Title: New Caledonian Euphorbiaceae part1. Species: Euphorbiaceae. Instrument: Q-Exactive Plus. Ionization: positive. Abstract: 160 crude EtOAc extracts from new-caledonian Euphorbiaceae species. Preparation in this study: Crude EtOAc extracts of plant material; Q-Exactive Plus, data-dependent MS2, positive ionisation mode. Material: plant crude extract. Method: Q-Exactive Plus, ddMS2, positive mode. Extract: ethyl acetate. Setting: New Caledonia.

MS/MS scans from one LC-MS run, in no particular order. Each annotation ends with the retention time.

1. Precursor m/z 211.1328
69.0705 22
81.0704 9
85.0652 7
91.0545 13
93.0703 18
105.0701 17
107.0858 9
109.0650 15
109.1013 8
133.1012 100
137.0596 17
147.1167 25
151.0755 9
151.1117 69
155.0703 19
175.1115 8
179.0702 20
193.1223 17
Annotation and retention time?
Jasmonic acid, C12H18O3, [M+H]+, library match (level 2). SMILES CCC=CCC1C(=O)CCC1CC(=O)O. RT = 1.91 min.
Peak assignments: 69.0705 C5H9+ from *CC=CCC | 81.0704 C6H9+ | 85.0652 C5H9O+ | 91.0545 C7H7+ | 93.0703 C7H9+ | 105.0701 C8H9+ | 107.0858 C8H11+ | 109.0650 C7H9O+ | 109.1013 C8H13+ | 133.1012 C10H13+ | 137.0596 C8H9O2+ | 147.1167 C11H15+ | 151.0755 C9H11O2+ | 151.1117 C10H15O+ from *C1CCC(=O)C1CC=CCC | 155.0703 C8H11O3+ from *CC1C(=O)CCC1CC(=O)O | 175.1115 C12H15O+ | 193.1223 C12H17O2+

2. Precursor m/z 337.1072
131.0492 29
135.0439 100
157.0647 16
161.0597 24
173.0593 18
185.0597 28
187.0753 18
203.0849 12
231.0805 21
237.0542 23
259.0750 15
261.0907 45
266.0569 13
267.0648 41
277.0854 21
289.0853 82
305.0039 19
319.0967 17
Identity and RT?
Putatively Sesamin (C20H18O6, [M+H-H2O]+): c1cc2c(cc1C1OCC3C(c4ccc5c(c4)OCO5)OCC13)OCO2. Compound class: Lignans, neolignans and related compounds > Furanoid lignans. RT = 4.80 min.
Peak assignments: 135.0439 C8H7O2+ | 157.0647 C11H9O+ | 161.0597 C10H9O2+ | 173.0593 C11H9O2+ | 185.0597 C12H9O2+ | 187.0753 C12H11O2+ | 203.0849 C16H11+ | 231.0805 C17H11O+ | 237.0542 C15H9O3+ | 259.0750 C18H11O2+ | 261.0907 C18H13O2+ | 266.0569 C16H10O4+• | 267.0648 C16H11O4+ | 277.0854 C18H13O3+ | 289.0853 C19H13O3+ | 319.0967 C20H15O4+

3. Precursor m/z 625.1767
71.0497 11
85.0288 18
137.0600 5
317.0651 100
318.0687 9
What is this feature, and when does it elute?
Putatively isorhamnetin-3-O-rutinoside (C28H32O16, [M+H]+): C1(O)C(OCC2OC(Oc3c(-c4ccc(O)c(OC)c4)oc4cc(O)cc(O)c4c3=O)C(O)C(O)C2O)OC(C)C(O)C1O A positional isomer or stereoisomer could give the same spectrum. Class: Phenylpropanoids and polyketides > Flavonoids. RT = 2.09 min.
Peak assignments: 71.0497 C4H7O+ | 85.0288 C4H5O2+ | 317.0651 C16H13O7+

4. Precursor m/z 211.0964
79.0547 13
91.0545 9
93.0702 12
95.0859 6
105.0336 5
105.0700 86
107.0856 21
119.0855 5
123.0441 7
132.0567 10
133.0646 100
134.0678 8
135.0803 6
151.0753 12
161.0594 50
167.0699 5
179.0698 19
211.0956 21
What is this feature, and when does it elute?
[M+H]+ of C11H14O4. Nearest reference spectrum Sinapyl alcohol, COc1cc(C=CCO)cc(OC)c1O; the fit is partial, so an isomer is as likely. Class: Benzenoids / Phenols. RT = 2.89 min.
Peak assignments: 79.0547 C6H7+ | 91.0545 C7H7+ | 105.0700 C8H9+ | 133.0646 C9H9O+ | 161.0594 C10H9O2+ | 211.0956 precursor

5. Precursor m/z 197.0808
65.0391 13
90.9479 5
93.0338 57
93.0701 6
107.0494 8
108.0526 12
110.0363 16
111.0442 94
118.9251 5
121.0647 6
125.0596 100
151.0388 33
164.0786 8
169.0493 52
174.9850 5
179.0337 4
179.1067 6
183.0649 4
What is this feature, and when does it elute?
Ethyl vanillate, C10H12O4, [M+H]+, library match (level 2). SMILES CCOC(=O)c1ccc(O)c(OC)c1. RT = 3.19 min.
Peak assignments: 65.0391 C5H5+ | 93.0338 C6H5O+ | 93.0701 C7H9+ | 107.0494 C7H7O+ | 110.0363 C6H6O2+• | 111.0442 C6H7O2+ | 121.0647 C8H9O+ | 125.0596 C7H9O2+ from *c1ccc(O)c(OC)c1 | 151.0388 C8H7O3+ | 169.0493 C8H9O4+

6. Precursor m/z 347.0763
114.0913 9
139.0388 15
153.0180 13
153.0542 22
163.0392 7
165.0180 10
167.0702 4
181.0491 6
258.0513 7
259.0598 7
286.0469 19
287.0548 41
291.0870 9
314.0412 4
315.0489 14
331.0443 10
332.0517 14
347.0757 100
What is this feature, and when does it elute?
[M+H]+ of Syringetin (C17H14O8); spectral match. COc1cc(-c2oc3cc(O)cc(O)c3c(=O)c2O)cc(OC)c1O. RT = 3.26 min.
Peak assignments: 139.0388 C7H7O3+ | 153.0180 C7H5O4+ | 153.0542 C8H9O3+ from *c1cc(OC)c(O)c(OC)c1 | 165.0180 C8H5O4+ | 181.0491 C9H9O4+ | 259.0598 C14H11O5+ | 286.0469 C15H10O6+• | 287.0548 C15H11O6+ | 291.0870 C15H15O6+ | 331.0443 C16H11O8+ | 332.0517 C16H12O8+• | 347.0757 precursor

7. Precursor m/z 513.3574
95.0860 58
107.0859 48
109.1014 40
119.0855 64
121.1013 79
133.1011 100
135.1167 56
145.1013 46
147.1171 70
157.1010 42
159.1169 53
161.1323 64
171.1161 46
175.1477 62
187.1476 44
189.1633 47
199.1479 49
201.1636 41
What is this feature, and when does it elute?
Level 2: Alisol F 24-acetate | C32H50O6 | [M+H-H2O]+ | CC(=O)OC(C1CC(C)C2=C3CC(O)C4C5(C)CCC(=O)C(C)(C)C5CCC4(C)C3(C)CC2O1)C(C)(C)O A positional isomer or stereoisomer could give the same spectrum. RT = 4.61 min.
Peak assignments: 95.0860 C7H11+ | 107.0859 C8H11+ | 109.1014 C8H13+ | 119.0855 C9H11+ | 133.1011 C10H13+ | 145.1013 C11H13+ | 147.1171 C11H15+ | 157.1010 C12H13+ | 159.1169 C12H15+ | 161.1323 C12H17+ | 171.1161 C13H15+ | 175.1477 C13H19+ | 187.1476 C14H19+ | 189.1633 C14H21+ | 199.1479 C15H19+ | 201.1636 C15H21+

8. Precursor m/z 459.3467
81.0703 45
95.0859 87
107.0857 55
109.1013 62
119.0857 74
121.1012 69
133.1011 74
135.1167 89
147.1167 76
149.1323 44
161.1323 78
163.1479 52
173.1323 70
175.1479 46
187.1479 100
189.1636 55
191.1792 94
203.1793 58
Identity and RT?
Level 2: Platanic acid | C29H46O4 | [M+H]+ | CC(=O)C1CCC2(C(=O)O)CCC3(C)C(CCC4C5(C)CCC(O)C(C)(C)C5CCC43C)C12. RT = 5.15 min.
Peak assignments: 81.0703 C6H9+ | 95.0859 C7H11+ | 107.0857 C8H11+ | 109.1013 C8H13+ | 119.0857 C9H11+ | 133.1011 C10H13+ | 147.1167 C11H15+ | 149.1323 C11H17+ | 161.1323 C12H17+ | 163.1479 C12H19+ | 173.1323 C13H17+ | 175.1479 C13H19+ | 187.1479 C14H19+ | 189.1636 C14H21+ | 191.1792 C14H23+ | 203.1793 C15H23+

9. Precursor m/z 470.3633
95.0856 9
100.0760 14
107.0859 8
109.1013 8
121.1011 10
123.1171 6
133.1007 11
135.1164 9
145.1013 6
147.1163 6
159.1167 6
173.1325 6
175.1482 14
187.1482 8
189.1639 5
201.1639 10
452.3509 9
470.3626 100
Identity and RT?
C30H47NO3, [M+H]+: C12(C)CCC(O)CC1C(O)CC1C3CCC(C(C)CCCNc4ccc(O)cc4)C3(C)CCC12 or an isomer (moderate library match). RT = 4.07 min.
Peak assignments: 95.0856 C7H11+ | 107.0859 C8H11+ | 109.1013 C8H13+ | 123.1171 C9H15+ | 133.1007 C10H13+ | 145.1013 C11H13+ | 147.1163 C11H15+ | 159.1167 C12H15+ | 173.1325 C13H17+ | 175.1482 C13H19+ | 187.1482 C14H19+ | 189.1639 C14H21+ | 201.1639 C15H21+ | 470.3626 precursor

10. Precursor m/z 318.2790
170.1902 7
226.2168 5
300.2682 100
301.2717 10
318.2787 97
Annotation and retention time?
Level 3: C21H35NO | [M+H]+ | Preussin or isomer | CCCCCCCCCC1CC(O)C(Cc2ccccc2)N1C. (Organic nitrogen compounds / Organonitrogen compounds). RT = 4.44 min.
Peak assignments: 170.1902 C11H24N+ | 226.2168 C14H28NO+ | 300.2682 C21H34N+ | 318.2787 precursor

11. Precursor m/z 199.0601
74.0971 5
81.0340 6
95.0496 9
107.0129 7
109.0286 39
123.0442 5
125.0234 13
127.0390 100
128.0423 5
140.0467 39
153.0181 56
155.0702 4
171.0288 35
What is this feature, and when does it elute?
Formula C9H10O5, ion [M+H]+. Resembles Ethyl gallate (CCOC(=O)c1cc(O)c(O)c(O)c1) but not peak for peak; possibly an isomer. RT = 1.91 min.
Peak assignments: 81.0340 C5H5O+ | 109.0286 C6H5O2+ | 125.0234 C6H5O3+ | 127.0390 C6H7O3+ | 153.0181 C7H5O4+ | 171.0288 C7H7O5+

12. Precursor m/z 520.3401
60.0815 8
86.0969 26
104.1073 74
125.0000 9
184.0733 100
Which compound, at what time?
Level 3: LPC 18:2 | C26H50NO7P | [M+H]+. RT = 5.69 min.
Peak assignments: 60.0815 C3H10N+ | 86.0969 C5H12N+ | 104.1073 C5H14NO+ | 125.0000 C2H6O4P+ | 184.0733 C5H15NO4P+

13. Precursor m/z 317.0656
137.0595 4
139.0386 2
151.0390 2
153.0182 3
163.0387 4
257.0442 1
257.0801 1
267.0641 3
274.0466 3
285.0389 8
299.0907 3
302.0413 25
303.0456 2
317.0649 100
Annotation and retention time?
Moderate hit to Tamarixetin, COc1ccc(-c2oc3cc(O)cc(O)c3c(=O)c2O)cc1O; C16H12O7 as [M+H]+. The formula is firmer than the structure. The spectrum does not separate it from Isorhamnetin (COc1cc(-c2oc3cc(O)cc(O)c3c(=O)c2O)ccc1O). Belongs to Flavonoids. RT = 3.29 min.
Peak assignments: 139.0386 C7H7O3+ | 151.0390 C8H7O3+ | 153.0182 C7H5O4+ | 257.0442 C14H9O5+ | 274.0466 C14H10O6+• | 285.0389 C15H9O6+ | 302.0413 C15H10O7+• | 317.0649 precursor

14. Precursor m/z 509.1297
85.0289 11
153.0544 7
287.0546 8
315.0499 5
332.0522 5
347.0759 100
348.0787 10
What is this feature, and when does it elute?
C23H24O13, seen as [M+H]+. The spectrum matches Syringetin-3-O-glucoside, COc1cc(-c2oc3cc(O)cc(O)c3c(=O)c2OC2OC(CO)C(O)C(O)C2O)cc(OC)c1O (MSI level 2). A positional isomer or stereoisomer could give the same spectrum. RT = 2.21 min.
Peak assignments: 85.0289 C4H5O2+ | 153.0544 C8H9O3+ | 287.0546 C15H11O6+ | 315.0499 C16H11O7+ | 347.0759 C17H15O8+

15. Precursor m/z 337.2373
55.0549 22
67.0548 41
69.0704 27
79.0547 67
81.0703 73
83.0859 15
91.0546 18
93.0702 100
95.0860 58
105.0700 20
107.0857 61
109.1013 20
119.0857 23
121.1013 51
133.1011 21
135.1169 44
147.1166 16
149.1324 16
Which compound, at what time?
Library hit: Prostaglandin H1; C20H34O5; [M+H-H2O]+; CCCCCC(O)C=CC1C2CC(OO2)C1CCCCCCC(=O)O. Compound class: Lipids and lipid-like molecules / Fatty Acyls. RT = 5.06 min.
Peak assignments: 55.0549 C4H7+ | 67.0548 C5H7+ | 69.0704 C5H9+ | 79.0547 C6H7+ | 81.0703 C6H9+ | 83.0859 C6H11+ | 91.0546 C7H7+ | 93.0702 C7H9+ | 95.0860 C7H11+ | 105.0700 C8H9+ | 107.0857 C8H11+ | 109.1013 C8H13+ | 119.0857 C9H11+ | 133.1011 C10H13+ | 147.1166 C11H15+ | 149.1324 C11H17+

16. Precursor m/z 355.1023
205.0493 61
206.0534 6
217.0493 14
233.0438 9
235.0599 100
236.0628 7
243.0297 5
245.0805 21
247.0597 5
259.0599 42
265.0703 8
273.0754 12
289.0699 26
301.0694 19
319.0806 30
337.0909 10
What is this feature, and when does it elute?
C16H18O9, [M+H]+: Isobiflorin or an isomer (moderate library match). c1c(O)c(C2OC(CO)C(O)C(O)C2O)c2oc(C)cc(=O)c2c1O. (Organooxygen compounds). RT = 1.30 min.
Peak assignments: 205.0493 C11H9O4+ | 217.0493 C12H9O4+ | 233.0438 C12H9O5+ | 235.0599 C12H11O5+ | 243.0297 C13H7O5+ | 245.0805 C14H13O4+ | 247.0597 C13H11O5+ | 259.0599 C14H11O5+ | 265.0703 C13H13O6+ | 273.0754 C15H13O5+ | 289.0699 C15H13O6+ | 319.0806 C16H15O7+ | 337.0909 C16H17O8+

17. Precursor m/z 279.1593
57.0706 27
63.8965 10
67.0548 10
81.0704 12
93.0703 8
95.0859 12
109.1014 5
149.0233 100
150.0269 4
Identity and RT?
C16H22O4, [M+H]+: Dibutyl phthalate or an isomer (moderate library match). CCCCOC(=O)c1ccccc1C(=O)OCCCC. RT = 6.04 min.
Peak assignments: 57.0706 C4H9+ | 67.0548 C5H7+ | 81.0704 C6H9+ | 95.0859 C7H11+ | 109.1014 C8H13+ | 149.0233 C8H5O3+

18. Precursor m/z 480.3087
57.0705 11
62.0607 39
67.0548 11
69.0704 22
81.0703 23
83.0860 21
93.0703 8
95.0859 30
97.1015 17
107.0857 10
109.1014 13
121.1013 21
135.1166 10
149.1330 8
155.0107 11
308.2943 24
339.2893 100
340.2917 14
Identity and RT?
lysophosphatidylethanolamine; LPE 18:1; C23H46NO7P; [M+H]+. The chain is known only by its carbons and double bonds. RT = 6.17 min.
Peak assignments: 57.0705 C4H9+ | 62.0607 C2H8NO+ | 67.0548 C5H7+ | 69.0704 C5H9+ | 81.0703 C6H9+ | 83.0860 C6H11+ | 93.0703 C7H9+ | 95.0859 C7H11+ | 97.1015 C7H13+ | 107.0857 C8H11+ | 109.1014 C8H13+ | 149.1330 C11H17+ | 155.0107 C3H8O5P+ | 308.2943 C20H38NO+ | 339.2893 C21H39O3+

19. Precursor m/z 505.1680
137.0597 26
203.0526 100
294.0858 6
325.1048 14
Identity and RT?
[M+Na]+, C23H30O11, COc1cc(C(CO)C(OC2OC(CO)C(O)C(O)C2O)c2ccc(O)c(OC)c2)ccc1O, Hovetrichoside A [level 2] No standard was run, so an isomer is possible. Compound class: Phenylpropanoids and polyketides / Stilbenes. RT = 1.35 min.
Peak assignments: 137.0597 C8H9O2+ | 203.0526 C6H12NaO6+ | 325.1048 C17H18NaO5+

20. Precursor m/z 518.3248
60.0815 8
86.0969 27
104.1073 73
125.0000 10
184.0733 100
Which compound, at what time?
Level 3: LPC 18:3 | C26H48NO7P | [M+H]+. RT = 5.29 min.
Peak assignments: 60.0815 C3H10N+ | 86.0969 C5H12N+ | 104.1073 C5H14NO+ | 125.0000 C2H6O4P+ | 184.0733 C5H15NO4P+

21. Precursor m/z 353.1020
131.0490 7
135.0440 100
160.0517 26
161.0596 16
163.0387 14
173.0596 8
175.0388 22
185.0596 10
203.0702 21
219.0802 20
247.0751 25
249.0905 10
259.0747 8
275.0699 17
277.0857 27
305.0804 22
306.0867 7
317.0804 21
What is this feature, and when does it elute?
Level 3: C20H16O6 | [M+H]+ | Savinin or isomer | O=C1OCC(Cc2ccc3c(c2)OCO3)C1=Cc1ccc2c(c1)OCO2. Belongs to Furanoid lignans. RT = 4.66 min.
Peak assignments: 131.0490 C9H7O+ | 135.0440 C8H7O2+ | 160.0517 C10H8O2+• | 161.0596 C10H9O2+ | 163.0387 C9H7O3+ | 173.0596 C11H9O2+ | 175.0388 C10H7O3+ | 185.0596 C12H9O2+ | 219.0802 C16H11O+ | 247.0751 C17H11O2+ | 249.0905 C17H13O2+ | 259.0747 C18H11O2+ | 275.0699 C18H11O3+ | 277.0857 C18H13O3+ | 305.0804 C19H13O4+ | 317.0804 C20H13O4+

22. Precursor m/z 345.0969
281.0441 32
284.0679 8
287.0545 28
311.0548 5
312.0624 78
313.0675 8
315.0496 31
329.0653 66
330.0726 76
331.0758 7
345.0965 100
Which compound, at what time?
Level 2: santin | C18H16O7 | [M+H]+ | COc1ccc(-c2oc3cc(O)c(OC)c(O)c3c(=O)c2OC)cc1. (Phenylpropanoids and polyketides / Flavonoids). RT = 4.52 min.
Peak assignments: 281.0441 C16H9O5+ | 284.0679 C16H12O5+• | 287.0545 C15H11O6+ | 311.0548 C17H11O6+ | 312.0624 C17H12O6+• | 315.0496 C16H11O7+ | 329.0653 C17H13O7+ | 330.0726 C17H14O7+• | 345.0965 precursor

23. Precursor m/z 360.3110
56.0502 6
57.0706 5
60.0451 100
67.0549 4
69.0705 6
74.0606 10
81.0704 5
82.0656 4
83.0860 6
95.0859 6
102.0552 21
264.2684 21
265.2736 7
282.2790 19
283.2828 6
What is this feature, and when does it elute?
[M+H]+ of C20H41NO4. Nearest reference: Cer 20:0;O3; the fit is partial. RT = 5.37 min.
Peak assignments: 56.0502 C3H6N+ | 57.0706 C4H9+ | 60.0451 C2H6NO+ | 67.0549 C5H7+ | 69.0705 C5H9+ | 74.0606 C3H8NO+ | 81.0704 C6H9+ | 82.0656 C5H8N+ | 83.0860 C6H11+ | 95.0859 C7H11+ | 102.0552 C4H8NO2+ | 264.2684 C18H34N+ | 282.2790 C18H36NO+

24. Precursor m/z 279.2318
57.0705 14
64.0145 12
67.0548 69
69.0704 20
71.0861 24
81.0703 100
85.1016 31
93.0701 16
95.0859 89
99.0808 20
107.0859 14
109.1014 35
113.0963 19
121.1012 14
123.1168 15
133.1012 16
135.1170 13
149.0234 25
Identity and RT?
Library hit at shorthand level: FA 18:2;O | C18H32O3 | [M+H-H2O]+. Class: fatty acid. RT = 4.86 min.
Peak assignments: 57.0705 C4H9+ | 67.0548 C5H7+ | 69.0704 C5H9+ | 71.0861 C5H11+ | 81.0703 C6H9+ | 85.1016 C6H13+ | 93.0701 C7H9+ | 95.0859 C7H11+ | 99.0808 C6H11O+ | 107.0859 C8H11+ | 109.1014 C8H13+ | 113.0963 C7H13O+ | 123.1168 C9H15+ | 133.1012 C10H13+
